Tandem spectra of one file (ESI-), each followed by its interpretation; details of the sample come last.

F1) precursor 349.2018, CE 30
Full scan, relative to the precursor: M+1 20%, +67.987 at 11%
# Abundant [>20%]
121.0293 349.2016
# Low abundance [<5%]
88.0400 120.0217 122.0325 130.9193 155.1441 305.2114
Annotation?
Likely formula C20H30O5 ([M-H]-, ion C20H29O5-). Class: Benzene and substituted derivatives. Confidence 0.80. Retention time: 14.2 min.
Peaks:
  m/z 121.0293 C7H5O2-
  m/z 155.1441 C10H19O-
  m/z 305.2114 C19H29O3- loss of CO2
  m/z 349.2016 C20H29O5- precursor
Chance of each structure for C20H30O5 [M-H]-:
  0.14 CCCCCCCCCCOCCOC(=O)c1ccc(C(=O)O)cc1 (in silico)
  0.86 something else

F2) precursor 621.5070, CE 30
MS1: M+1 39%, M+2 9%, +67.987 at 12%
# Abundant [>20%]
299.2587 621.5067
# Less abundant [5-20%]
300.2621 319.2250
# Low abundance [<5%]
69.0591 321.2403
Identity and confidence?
The ion is C36H70NaO6-. Another ion of the same compound would help confirm this. Confidence 0.97. Retention time: 13.9 min.
Peaks:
  m/z 299.2587 C18H35O3-
  m/z 319.2250 C18H32NaO3-
  m/z 321.2403 C18H34NaO3-
  m/z 621.5067 C36H70NaO6- precursor

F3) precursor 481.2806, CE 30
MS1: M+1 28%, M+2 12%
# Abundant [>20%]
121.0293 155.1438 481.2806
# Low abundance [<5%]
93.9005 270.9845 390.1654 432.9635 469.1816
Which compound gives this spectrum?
The ion is C26H41O8-. Confidence 0.91. Retention time: 14.0 min.
Peaks:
  m/z 121.0293 C7H5O2-
  m/z 155.1438 C10H19O-
  m/z 481.2806 C26H41O8- precursor
Chance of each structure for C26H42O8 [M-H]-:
  0.17 CCCCCCCCCCOCCOCCOCCOCCOC(=O)c1ccccc1C(=O)O
  0.83 something else

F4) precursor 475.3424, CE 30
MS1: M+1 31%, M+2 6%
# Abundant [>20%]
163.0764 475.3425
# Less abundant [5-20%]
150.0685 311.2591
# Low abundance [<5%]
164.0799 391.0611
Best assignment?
The ion is C29H47O5-. Confidence 1.00. Retention time: 13.9 min.
Peaks:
  m/z 150.0685 C9H10O2-•
  m/z 163.0764 C10H11O2-
  m/z 311.2591 C19H35O3-
  m/z 475.3425 C29H47O5- precursor

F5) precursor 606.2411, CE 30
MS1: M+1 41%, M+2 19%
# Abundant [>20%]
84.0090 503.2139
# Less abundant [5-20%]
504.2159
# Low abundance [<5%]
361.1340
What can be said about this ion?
Unknown. Retention time: 14.9 min.

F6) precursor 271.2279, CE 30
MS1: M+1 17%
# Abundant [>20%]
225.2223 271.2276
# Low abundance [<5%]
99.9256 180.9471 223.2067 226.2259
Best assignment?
The ion is C16H31O3-. Confidence 1.00. Retention time: 14.4 min.
Peaks:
  m/z 225.2223 C15H29O- loss of CH2O2
  m/z 271.2276 C16H31O3- precursor

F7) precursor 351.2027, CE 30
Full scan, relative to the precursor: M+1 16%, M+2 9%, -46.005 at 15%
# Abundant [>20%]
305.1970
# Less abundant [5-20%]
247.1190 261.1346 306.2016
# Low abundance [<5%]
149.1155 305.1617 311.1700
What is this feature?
Precursor ion composition C16H31O8-; no structure assigned. Retention time: 14.4 min.
Peaks:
  m/z 247.1190 C11H19O6-
  m/z 261.1346 C12H21O6- loss of C4H10O2
  m/z 305.1970 C15H29O6- loss of CH2O2
  m/z 311.1700 C13H27O8- loss of C3H4

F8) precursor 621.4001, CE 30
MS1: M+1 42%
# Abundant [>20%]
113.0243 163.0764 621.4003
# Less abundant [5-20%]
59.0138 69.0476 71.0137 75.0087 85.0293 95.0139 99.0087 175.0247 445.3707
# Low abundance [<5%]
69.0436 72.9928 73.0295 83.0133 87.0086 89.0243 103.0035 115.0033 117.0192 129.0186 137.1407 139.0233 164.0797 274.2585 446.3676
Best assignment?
Likely formula C35H58O9 ([M-H]-, ion C35H57O9-). Confidence 0.96. Retention time: 14.2 min.
Peaks:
  m/z 59.0138 C2H3O2-
  m/z 71.0137 C3H3O2-
  m/z 72.9928 C2HO3-
  m/z 73.0295 C3H5O2-
  m/z 75.0087 C2H3O3-
  m/z 85.0293 C4H5O2-
  m/z 87.0086 C3H3O3-
  m/z 89.0243 C3H5O3-
  m/z 95.0139 C5H3O2-
  m/z 99.0087 C4H3O3-
  m/z 103.0035 C3H3O4-
  m/z 113.0243 C5H5O3-
  m/z 115.0033 C4H3O4-
  m/z 117.0192 C4H5O4-
  m/z 129.0186 C5H5O4-
  m/z 163.0764 C10H11O2-
  m/z 175.0247 C6H7O6-
  m/z 621.4003 C35H57O9- precursor

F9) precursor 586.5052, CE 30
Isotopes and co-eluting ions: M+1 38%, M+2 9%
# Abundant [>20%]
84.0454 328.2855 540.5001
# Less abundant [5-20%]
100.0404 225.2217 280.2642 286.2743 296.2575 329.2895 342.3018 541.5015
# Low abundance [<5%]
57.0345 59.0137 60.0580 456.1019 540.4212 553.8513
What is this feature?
The ion is C34H68NO6-. Class: Sphingolipids. Confidence 1.00. Retention time: 15.2 min.
Peaks:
  m/z 84.0454 C4H6NO-
  m/z 100.0404 C4H6NO2-
  m/z 225.2217 C15H29O-
  m/z 280.2642 C18H34NO-
  m/z 286.2743 C17H36NO2-
  m/z 328.2855 C19H38NO3-
  m/z 342.3018 C20H40NO3-
  m/z 540.5001 C33H66NO4- loss of CH2O2

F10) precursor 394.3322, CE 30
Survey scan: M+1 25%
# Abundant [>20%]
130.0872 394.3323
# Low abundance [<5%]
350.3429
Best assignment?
Likely formula C24H45NO3 ([M-H]-, ion C24H44NO3-). Class: Carboxylic acids and derivatives. Confidence 0.99. Retention time: 15.2 min.
Peaks:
  m/z 130.0872 C6H12NO2-
  m/z 350.3429 C23H44NO- loss of CO2
  m/z 394.3323 C24H44NO3- precursor

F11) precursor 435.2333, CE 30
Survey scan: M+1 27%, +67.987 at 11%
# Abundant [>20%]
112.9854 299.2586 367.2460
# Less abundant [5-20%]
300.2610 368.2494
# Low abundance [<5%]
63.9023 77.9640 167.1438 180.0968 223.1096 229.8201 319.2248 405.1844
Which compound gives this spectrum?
Unassigned. Retention time: 14.0 min.

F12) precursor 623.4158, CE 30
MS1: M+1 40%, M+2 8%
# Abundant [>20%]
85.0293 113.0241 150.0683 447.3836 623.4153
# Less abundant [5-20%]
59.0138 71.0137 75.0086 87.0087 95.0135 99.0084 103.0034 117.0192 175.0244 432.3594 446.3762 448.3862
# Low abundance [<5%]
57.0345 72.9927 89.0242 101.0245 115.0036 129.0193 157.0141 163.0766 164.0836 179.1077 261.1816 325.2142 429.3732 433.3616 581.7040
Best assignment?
The ion is C35H59O9-. Confidence 0.99. Retention time: 14.4 min.
Peaks:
  m/z 59.0138 C2H3O2-
  m/z 71.0137 C3H3O2-
  m/z 72.9927 C2HO3-
  m/z 75.0086 C2H3O3-
  m/z 85.0293 C4H5O2-
  m/z 87.0087 C3H3O3-
  m/z 89.0242 C3H5O3-
  m/z 95.0135 C5H3O2-
  m/z 99.0084 C4H3O3-
  m/z 103.0034 C3H3O4-
  m/z 113.0241 C5H5O3-
  m/z 115.0036 C4H3O4-
  m/z 117.0192 C4H5O4-
  m/z 129.0193 C5H5O4-
  m/z 150.0683 C9H10O2-•
  m/z 157.0141 C6H5O5-
  m/z 163.0766 C10H11O2-
  m/z 175.0244 C6H7O6-
  m/z 179.1077 C11H15O2-
  m/z 429.3732 C29H49O2-
  m/z 432.3594 C28H48O3-•
  m/z 446.3762 C29H50O3-•
  m/z 447.3836 C29H51O3-
  m/z 623.4153 C35H59O9- precursor

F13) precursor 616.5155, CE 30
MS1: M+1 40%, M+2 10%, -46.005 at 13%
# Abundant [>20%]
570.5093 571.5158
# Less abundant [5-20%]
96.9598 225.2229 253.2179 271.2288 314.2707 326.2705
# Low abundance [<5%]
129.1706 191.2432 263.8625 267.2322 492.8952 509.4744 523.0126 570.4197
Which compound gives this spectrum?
The ion is C35H70NO7-. Confidence 1.00. Retention time: 15.3 min.
Peaks:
  m/z 225.2229 C15H29O-
  m/z 253.2179 C16H29O2-
  m/z 267.2322 C17H31O2-
  m/z 314.2707 C18H36NO3-
  m/z 326.2705 C19H36NO3-
  m/z 570.5093 C34H68NO5- loss of CH2O2

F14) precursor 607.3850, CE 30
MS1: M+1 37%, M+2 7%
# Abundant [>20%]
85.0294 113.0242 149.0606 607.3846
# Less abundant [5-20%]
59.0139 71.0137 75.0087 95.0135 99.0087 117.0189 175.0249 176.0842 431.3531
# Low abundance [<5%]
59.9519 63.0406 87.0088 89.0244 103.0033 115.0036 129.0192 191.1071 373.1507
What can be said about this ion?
Likely formula C34H56O9 ([M-H]-, ion C34H55O9-). Confidence 0.99. Retention time: 14.7 min.
Peaks:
  m/z 59.0139 C2H3O2-
  m/z 71.0137 C3H3O2-
  m/z 75.0087 C2H3O3-
  m/z 85.0294 C4H5O2-
  m/z 87.0088 C3H3O3-
  m/z 89.0244 C3H5O3-
  m/z 95.0135 C5H3O2-
  m/z 99.0087 C4H3O3-
  m/z 103.0033 C3H3O4-
  m/z 113.0242 C5H5O3-
  m/z 115.0036 C4H3O4-
  m/z 117.0189 C4H5O4-
  m/z 129.0192 C5H5O4-
  m/z 149.0606 C9H9O2-
  m/z 175.0249 C6H7O6-
  m/z 176.0842 C11H12O2-•
  m/z 191.1071 C12H15O2-
  m/z 373.1507 C17H25O9-
  m/z 431.3531 C28H47O3-
  m/z 607.3846 C34H55O9- precursor

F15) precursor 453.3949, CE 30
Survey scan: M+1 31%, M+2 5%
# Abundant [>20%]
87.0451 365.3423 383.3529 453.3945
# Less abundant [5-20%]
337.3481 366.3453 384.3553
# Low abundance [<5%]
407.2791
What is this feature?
The ion is C28H53O4-. Confidence 1.00. Retention time: 15.2 min.
Peaks:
  m/z 87.0451 C4H7O2-
  m/z 337.3481 C23H45O-
  m/z 365.3423 C24H45O2- loss of C4H8O2
  m/z 383.3529 C24H47O3- loss of C4H6O
  m/z 453.3945 C28H53O4- precursor

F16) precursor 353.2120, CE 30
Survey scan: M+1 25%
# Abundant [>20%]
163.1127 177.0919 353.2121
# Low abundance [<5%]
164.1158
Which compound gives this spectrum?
Likely formula C23H30O3 ([M-H]-, ion C23H29O3-). Confidence 1.00. Retention time: 13.9 min.
Peaks:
  m/z 163.1127 C11H15O-
  m/z 177.0919 C11H13O2-
  m/z 353.2121 C23H29O3- precursor
Chance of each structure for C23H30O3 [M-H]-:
  0.10 Cc1cc(Cc2cc(C)cc(C(C)(C)C=O)c2O)c(O)c(C(C)(C)C)c1 (in silico)
  0.09 Cc1cc(C(C)(C)C)cc(Cc2cc(C(C)(C)C)cc(C=O)c2O)c1O
  0.04 Cc1cc(Cc2cc(C=O)cc(C(C)(C)C)c2O)c(O)c(C(C)(C)C)c1 (in silico)
  0.03 bis(3-tert-butyl-2-hydroxy-5-methylphenyl)methanone, Cc1cc(C(=O)c2cc(C)cc(C(C)(C)C)c2O)c(O)c(C(C)(C)C)c1
  0.74 something else

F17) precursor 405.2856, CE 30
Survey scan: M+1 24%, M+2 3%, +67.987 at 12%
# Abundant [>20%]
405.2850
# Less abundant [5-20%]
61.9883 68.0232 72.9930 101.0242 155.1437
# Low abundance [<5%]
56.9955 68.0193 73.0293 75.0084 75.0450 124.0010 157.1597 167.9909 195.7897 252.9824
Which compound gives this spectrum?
The ion is C21H41O7-. Confidence 0.99. Retention time: 13.9 min.
Peaks:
  m/z 72.9930 C2HO3-
  m/z 73.0293 C3H5O2-
  m/z 75.0084 C2H3O3-
  m/z 75.0450 C3H7O2-
  m/z 101.0242 C4H5O3-
  m/z 155.1437 C10H19O-
  m/z 157.1597 C10H21O-
  m/z 405.2850 C21H41O7- precursor

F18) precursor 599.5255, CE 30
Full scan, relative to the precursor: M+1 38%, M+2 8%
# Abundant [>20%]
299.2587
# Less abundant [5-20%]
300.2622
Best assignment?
The ion is C36H71O6-. Confidence 0.99. Retention time: 13.9 min.
Peaks:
  m/z 299.2587 C18H35O3-

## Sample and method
Mass spectrometer: Thermo Scientific Q Exactive Plus
Repository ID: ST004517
